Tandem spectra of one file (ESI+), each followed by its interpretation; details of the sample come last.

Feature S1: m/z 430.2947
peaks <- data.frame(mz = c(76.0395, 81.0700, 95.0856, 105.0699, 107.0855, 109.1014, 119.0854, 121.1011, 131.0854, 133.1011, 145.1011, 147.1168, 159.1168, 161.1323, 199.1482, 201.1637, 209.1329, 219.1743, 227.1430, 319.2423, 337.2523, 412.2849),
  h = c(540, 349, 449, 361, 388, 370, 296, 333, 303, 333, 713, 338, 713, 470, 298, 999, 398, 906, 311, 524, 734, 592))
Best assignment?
The ion is C26H40NO4+. Confidence 1.00. tR 4.0 min.

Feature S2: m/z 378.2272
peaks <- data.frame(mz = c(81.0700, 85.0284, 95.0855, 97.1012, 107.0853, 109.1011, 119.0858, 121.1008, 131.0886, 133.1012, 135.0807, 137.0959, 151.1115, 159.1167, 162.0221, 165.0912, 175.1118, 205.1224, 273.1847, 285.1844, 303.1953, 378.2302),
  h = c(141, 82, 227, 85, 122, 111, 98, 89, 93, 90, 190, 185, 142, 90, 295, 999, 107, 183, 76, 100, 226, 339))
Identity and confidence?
The ion is C21H32NO5+. Confidence 0.97. tR 4.0 min.

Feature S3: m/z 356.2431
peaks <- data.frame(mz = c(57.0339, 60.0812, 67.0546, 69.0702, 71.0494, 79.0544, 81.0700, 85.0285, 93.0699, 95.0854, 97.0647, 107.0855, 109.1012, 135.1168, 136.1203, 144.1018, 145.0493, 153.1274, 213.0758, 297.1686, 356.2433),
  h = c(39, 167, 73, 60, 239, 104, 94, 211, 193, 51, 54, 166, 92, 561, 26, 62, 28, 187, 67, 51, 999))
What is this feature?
The ion is C19H34NO5+. Confidence 1.00. tR 4.0 min.

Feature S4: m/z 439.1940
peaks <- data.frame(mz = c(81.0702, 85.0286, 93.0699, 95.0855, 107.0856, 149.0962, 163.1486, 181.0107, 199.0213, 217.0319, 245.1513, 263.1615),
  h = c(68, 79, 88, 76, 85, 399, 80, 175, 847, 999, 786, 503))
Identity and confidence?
Likely formula C20H32O9 ([M+Na]+, ion C20H32NaO9+). Confidence 0.95. tR 4.1 min.

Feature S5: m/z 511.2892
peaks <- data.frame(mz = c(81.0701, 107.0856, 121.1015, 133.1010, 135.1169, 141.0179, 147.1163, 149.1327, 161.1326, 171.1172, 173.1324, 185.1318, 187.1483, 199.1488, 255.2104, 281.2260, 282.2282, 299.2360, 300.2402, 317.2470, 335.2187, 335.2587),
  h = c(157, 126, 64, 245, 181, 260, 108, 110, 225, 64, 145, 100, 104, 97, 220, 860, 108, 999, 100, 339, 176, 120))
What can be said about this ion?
Likely formula C27H42O9 ([M+H]+, ion C27H43O9+). Likely class: Steroids and steroid derivatives. Confidence 0.93. tR 4.1 min.

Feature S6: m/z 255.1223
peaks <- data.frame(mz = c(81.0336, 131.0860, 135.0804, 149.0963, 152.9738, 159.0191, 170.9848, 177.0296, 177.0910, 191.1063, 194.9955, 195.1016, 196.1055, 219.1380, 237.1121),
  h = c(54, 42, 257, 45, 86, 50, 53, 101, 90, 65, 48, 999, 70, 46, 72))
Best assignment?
Likely formula C13H18O5 ([M+H]+, ion C13H19O5+). Confidence 0.95. tR 4.1 min.
Ranked candidates for C13H18O5 [M+H]+: 3,4-dimethyl-5-carboxyethyl-2-furanbutanoic acid, Cc1c(CCCC(=O)O)oc(CCC(=O)O)c1C 35%; 4-methyl-5-carboxyethyl-2-furanpentanoic acid, Cc1cc(CCCCC(=O)O)oc1CCC(=O)O 10%; not listed 55%

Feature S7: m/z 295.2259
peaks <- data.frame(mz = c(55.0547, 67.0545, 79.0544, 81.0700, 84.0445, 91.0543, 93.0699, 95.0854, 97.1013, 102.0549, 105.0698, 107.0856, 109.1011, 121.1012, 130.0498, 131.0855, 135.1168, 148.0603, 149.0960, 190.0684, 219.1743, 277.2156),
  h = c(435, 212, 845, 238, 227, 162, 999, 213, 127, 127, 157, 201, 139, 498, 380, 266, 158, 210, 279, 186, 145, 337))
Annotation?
The ion is C18H31O3+. Confidence 0.99. tR 4.1 min.

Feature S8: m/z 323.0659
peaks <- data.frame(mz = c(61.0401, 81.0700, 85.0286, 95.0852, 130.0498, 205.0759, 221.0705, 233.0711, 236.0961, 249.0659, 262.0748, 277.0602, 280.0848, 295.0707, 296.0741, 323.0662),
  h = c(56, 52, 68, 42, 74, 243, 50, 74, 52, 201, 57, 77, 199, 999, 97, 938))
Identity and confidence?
Likely formula C17H10N2O5 ([M+H]+, ion C17H11N2O5+). Confidence 0.98. tR 4.1 min.
Ranked candidates for C17H10N2O5 [M+H]+: O=C(O)c1cc2c([nH]c3ccccc32)c(-c2ccc(C(=O)O)o2)n1 (in silico) 9%; O=C(O)c1cc2[nH]c3ccccc3c2c(-c2ccc(C(=O)O)o2)n1 3%; not listed 88%

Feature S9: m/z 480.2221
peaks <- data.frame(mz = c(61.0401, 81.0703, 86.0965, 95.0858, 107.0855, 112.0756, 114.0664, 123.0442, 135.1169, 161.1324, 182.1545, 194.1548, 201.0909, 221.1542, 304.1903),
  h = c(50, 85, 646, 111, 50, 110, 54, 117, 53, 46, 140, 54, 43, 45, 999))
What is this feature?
Likely formula C24H33NO9 ([M+H]+, ion C24H34NO9+). Confidence 0.92. tR 4.1 min.

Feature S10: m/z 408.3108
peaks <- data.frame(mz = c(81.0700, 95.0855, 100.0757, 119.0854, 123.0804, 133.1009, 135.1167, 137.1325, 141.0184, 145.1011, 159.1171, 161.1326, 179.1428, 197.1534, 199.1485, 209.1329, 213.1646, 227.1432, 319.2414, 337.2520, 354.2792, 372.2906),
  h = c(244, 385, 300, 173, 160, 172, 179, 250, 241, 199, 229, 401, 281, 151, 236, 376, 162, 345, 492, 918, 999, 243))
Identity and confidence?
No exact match. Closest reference: glycocholic acid, CC(CCC(=O)NCC(=O)O)C1CCC2C3C(O)CC4CC(O)CCC4(C)C3CC(O)C12C ([M+H]+ 466.3163), shifted by -58.0055 (-C2H2O2). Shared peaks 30, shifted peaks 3. So [M+H]+ of C24H41NO4. The formula is firmer than the structure. tR 4.2 min.

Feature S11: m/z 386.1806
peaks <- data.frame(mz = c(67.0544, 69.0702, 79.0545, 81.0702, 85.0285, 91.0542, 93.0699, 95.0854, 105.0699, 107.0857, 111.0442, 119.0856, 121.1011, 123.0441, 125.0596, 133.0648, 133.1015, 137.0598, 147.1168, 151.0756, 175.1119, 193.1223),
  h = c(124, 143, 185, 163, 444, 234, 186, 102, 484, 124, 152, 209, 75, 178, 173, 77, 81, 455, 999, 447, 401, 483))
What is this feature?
Likely formula C18H24O8 ([M+NH4]+, ion C18H28NO8+). Confidence 0.97. tR 4.2 min.

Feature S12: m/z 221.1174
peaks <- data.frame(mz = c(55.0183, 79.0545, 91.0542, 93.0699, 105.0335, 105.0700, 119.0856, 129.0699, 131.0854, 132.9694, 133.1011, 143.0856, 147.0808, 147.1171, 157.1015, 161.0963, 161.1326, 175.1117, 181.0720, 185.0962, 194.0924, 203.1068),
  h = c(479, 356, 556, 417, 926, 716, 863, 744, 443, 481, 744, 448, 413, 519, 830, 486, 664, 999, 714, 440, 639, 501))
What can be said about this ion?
The ion is C13H17O3+. Confidence 1.00. tR 4.2 min.

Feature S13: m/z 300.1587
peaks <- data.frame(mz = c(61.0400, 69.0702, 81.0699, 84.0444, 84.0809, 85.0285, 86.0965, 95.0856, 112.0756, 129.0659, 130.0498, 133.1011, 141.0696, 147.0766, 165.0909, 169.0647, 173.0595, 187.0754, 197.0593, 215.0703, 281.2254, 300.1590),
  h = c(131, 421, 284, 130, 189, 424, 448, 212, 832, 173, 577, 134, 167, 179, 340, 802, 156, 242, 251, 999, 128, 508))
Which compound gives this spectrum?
Likely formula C18H21NO3 ([M+H]+, ion C18H22NO3+). Confidence 0.92. tR 4.3 min.
Ranked candidates for C18H21NO3 [M+H]+: O=C(C=CC=CC=Cc1ccc(O)c(O)c1)N1CCCCC1 44%; O=C(CC=CC=Cc1ccc2c(c1)OCO2)N1CCCCC1 3%; not listed 53%

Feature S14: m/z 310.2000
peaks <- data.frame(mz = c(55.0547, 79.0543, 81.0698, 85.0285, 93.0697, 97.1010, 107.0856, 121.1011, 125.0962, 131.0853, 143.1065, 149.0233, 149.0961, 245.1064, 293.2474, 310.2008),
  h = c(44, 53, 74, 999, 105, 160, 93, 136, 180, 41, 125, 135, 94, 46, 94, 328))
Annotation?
The ion is C17H28NO4+. Confidence 1.00. tR 4.4 min.

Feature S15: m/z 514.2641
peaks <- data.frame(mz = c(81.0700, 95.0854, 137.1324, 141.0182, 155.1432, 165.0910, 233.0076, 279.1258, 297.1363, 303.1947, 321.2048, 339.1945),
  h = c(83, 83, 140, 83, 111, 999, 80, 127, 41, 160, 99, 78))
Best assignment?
Likely formula C25H36O10 ([M+NH4]+, ion C25H40NO10+). Confidence 0.91. tR 4.4 min.
Ranked candidates for C25H36O10 [M+NH4]+: alpha-CMBHC glucuronide, Cc1c(C)c2c(c(C)c1OC1OC(C(=O)O)C(O)C(O)C1O)CCC(C)(CCCC(C)C(=O)O)O2 15%; not listed 85%

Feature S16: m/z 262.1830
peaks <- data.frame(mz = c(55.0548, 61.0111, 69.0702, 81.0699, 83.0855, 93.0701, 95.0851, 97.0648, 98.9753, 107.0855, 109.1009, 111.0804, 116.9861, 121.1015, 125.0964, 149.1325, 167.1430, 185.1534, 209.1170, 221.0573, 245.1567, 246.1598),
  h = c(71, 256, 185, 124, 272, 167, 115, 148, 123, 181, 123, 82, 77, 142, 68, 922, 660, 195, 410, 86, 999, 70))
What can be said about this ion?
Ion C13H28NO2S+; neutral C13H27NO2S, RDBE 1; structure open. tR 4.5 min.

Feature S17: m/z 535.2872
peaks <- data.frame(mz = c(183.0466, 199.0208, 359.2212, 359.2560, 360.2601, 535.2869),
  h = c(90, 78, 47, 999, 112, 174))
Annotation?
Likely formula C27H44O9 ([M+Na]+, ion C27H44NaO9+). Confidence 0.95. tR 4.5 min.
Ranked candidates for C27H44O9 [M+Na]+: Pregnanetriol 3a-O-b-glucuronide, CC(O)C1(O)CCC2C3CCC4CC(OC5OC(C(=O)O)C(O)C(O)C5O)CCC4(C)C3CCC21C 9%; CC(O)C1CCC2C3CC(O)C4CC(OC5OC(C(=O)O)C(O)C(O)C5O)CCC4(C)C3CCC12C 4%; not listed 87%

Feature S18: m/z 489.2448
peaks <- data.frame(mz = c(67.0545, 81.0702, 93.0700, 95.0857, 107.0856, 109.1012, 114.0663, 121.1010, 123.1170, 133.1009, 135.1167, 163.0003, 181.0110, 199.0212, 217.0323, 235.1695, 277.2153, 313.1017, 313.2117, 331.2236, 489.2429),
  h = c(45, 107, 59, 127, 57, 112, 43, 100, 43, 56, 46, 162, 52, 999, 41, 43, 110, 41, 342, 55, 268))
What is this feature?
[M+Na]+ of C25H38O8: Androsterone glucuronide, CC12CCC3C(CCC4CC(OC5OC(C(=O)O)C(O)C(O)C5O)CCC43C)C1CCC2=O, or an isomer much like it. Confidence 0.95. tR 4.6 min.
Ranked candidates for C25H38O8 [M+Na]+: Androsterone glucuronide, CC12CCC3C(CCC4CC(OC5OC(C(=O)O)C(O)C(O)C5O)CCC43C)C1CCC2=O 48%; 5alpha-dihydrotestosterone 17-O-(beta-glucuronate), CC12CCC(=O)CC1CCC1C2CCC2(C)C(OC3OC(C(=O)O)C(O)C(O)C3O)CCC12 5%; not listed 47%

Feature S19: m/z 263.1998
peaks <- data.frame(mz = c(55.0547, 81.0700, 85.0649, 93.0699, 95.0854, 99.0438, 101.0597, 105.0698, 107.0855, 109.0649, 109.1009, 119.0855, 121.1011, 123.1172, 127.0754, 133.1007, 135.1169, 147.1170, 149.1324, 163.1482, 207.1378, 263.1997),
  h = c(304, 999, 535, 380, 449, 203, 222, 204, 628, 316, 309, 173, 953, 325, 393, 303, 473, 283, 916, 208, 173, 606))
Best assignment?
The ion is C17H27O2+. Confidence 1.00. tR 4.6 min.

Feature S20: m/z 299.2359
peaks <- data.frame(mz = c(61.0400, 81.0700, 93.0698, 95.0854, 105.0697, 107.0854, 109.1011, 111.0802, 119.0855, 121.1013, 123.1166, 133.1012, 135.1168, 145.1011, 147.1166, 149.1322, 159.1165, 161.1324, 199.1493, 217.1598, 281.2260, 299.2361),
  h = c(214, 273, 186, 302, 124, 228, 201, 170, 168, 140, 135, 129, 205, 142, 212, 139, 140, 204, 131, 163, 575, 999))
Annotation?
The ion is C21H31O+. Likely class: Steroids and steroid derivatives. Confidence 1.00. tR 4.7 min.

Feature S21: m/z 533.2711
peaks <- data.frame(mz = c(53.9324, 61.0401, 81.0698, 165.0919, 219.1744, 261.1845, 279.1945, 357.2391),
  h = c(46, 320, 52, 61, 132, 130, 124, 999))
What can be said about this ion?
Likely formula C27H42O9 ([M+Na]+, ion C27H42NaO9+). Confidence 0.94. tR 4.7 min.

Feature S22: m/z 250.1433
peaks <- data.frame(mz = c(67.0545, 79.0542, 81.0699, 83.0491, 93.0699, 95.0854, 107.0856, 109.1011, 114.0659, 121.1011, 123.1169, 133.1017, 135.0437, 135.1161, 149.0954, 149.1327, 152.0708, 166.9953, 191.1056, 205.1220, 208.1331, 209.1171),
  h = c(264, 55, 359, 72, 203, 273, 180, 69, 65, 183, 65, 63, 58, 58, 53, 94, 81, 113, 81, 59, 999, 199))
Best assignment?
The ion is C14H20NO3+. Confidence 0.99. tR 4.8 min.

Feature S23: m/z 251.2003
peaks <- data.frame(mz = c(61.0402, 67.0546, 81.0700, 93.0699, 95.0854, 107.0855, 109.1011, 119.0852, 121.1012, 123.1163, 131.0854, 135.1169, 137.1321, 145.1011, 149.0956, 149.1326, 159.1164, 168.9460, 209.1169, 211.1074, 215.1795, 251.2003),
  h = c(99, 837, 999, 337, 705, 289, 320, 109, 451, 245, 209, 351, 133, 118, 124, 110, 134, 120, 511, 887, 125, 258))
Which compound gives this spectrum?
The ion is C16H27O2+. Likely class: Fatty Acyls. Confidence 1.00. tR 4.8 min.

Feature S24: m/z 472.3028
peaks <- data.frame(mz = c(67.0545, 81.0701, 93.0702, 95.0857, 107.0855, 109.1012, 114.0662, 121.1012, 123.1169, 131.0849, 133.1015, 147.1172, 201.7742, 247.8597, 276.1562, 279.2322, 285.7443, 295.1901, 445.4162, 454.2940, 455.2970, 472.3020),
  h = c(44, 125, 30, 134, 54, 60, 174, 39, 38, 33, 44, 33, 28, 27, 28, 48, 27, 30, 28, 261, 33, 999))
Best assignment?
Likely formula C26H43NO5 ([M+Na]+, ion C26H43NNaO5+). Confidence 0.91. tR 4.8 min.

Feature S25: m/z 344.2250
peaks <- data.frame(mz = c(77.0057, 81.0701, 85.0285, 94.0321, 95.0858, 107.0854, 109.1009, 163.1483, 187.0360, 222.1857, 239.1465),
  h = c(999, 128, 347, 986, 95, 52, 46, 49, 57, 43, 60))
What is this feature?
The ion is C18H34NO3S+. Confidence 0.93. tR 4.8 min.

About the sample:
Sample origin: Homo sapiens
Acquired on: Q Exactive
Preparation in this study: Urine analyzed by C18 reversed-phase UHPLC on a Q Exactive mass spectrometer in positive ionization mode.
Sample metadata: method: C18 RP-UHPLC positive mode, Q Exactive; material: urine; clinical group: type 1 diabetes
Study: SEED Grants - - Urine
